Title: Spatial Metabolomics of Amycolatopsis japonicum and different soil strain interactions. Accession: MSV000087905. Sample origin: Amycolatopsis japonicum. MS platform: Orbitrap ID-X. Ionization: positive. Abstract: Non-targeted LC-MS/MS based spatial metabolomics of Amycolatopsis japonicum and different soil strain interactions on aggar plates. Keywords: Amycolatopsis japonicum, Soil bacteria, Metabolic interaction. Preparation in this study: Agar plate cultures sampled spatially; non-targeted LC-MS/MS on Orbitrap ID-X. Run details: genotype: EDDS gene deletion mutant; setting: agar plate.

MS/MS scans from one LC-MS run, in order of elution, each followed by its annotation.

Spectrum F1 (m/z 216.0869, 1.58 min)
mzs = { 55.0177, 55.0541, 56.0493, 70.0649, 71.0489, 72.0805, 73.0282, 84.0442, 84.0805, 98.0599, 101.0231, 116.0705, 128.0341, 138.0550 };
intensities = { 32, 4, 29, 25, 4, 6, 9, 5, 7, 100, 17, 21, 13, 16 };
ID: C9H14NO5+; most likely C9H13NO5 as [M+H]+. No structure assigned. Confidence 0.78.

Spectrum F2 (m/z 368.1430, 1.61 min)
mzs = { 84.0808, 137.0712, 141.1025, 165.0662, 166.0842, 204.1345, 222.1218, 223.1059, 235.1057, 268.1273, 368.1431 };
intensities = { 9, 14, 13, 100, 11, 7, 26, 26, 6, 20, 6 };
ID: C14H23N3NaO7+; most likely C14H23N3O7 as [M+Na]+. No structure assigned. Another ion of the same compound would help confirm this. Confidence 0.92.

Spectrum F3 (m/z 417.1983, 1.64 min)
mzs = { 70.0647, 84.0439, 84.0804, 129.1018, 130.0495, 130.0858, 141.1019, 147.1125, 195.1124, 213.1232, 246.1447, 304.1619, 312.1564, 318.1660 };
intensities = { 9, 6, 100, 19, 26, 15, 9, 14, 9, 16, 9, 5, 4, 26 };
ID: C17H29N4O8+; most likely C17H28N4O8 as [M+H]+. No structure assigned. Class: Carboxylic acids and derivatives. Confidence 0.99.

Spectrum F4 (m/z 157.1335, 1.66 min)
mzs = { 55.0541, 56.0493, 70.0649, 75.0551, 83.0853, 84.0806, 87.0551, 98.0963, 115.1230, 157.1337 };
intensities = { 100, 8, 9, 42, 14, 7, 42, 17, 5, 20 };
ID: C8H17N2O+; most likely C8H16N2O as [M+H]+. No structure assigned. Confidence 0.79.

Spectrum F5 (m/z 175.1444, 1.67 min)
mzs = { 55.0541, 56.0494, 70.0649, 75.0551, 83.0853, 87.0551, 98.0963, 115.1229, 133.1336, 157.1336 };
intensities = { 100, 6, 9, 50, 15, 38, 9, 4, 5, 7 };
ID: C8H19N2O2+; most likely C8H18N2O2 as [M+H]+. No structure assigned. Confidence 0.99.

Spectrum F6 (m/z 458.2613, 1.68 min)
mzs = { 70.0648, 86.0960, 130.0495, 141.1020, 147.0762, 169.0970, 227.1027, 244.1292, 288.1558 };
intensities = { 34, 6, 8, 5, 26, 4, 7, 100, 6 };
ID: C20H36N5O7+; most likely C20H35N5O7 as [M+H]+. No structure assigned. Class: Polypeptides. Confidence 1.00.
Possible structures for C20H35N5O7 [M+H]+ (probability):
CC(C)CC(N)C(=O)NC(C(=O)N1CCCC1C(=O)NC(CCC(N)=O)C(=O)O)C(C)O (in silico): 6%
CCC(C)C(N)C(=O)NC(C(=O)N1CCCC1C(=O)NC(CCC(N)=O)C(=O)O)C(C)O (in silico): 5%
other: 89%

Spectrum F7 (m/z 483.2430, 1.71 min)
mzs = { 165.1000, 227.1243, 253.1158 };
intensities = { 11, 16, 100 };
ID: Composition C20H36N4NaO8+; not identified further. Class: Carboxylic acids and derivatives. Confidence 1.00.

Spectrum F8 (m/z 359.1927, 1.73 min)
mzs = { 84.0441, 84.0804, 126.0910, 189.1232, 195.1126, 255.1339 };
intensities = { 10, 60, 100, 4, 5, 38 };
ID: Composition C15H27N4O6+; not identified further. Class: Carboxylic acids and derivatives. Confidence 0.97.
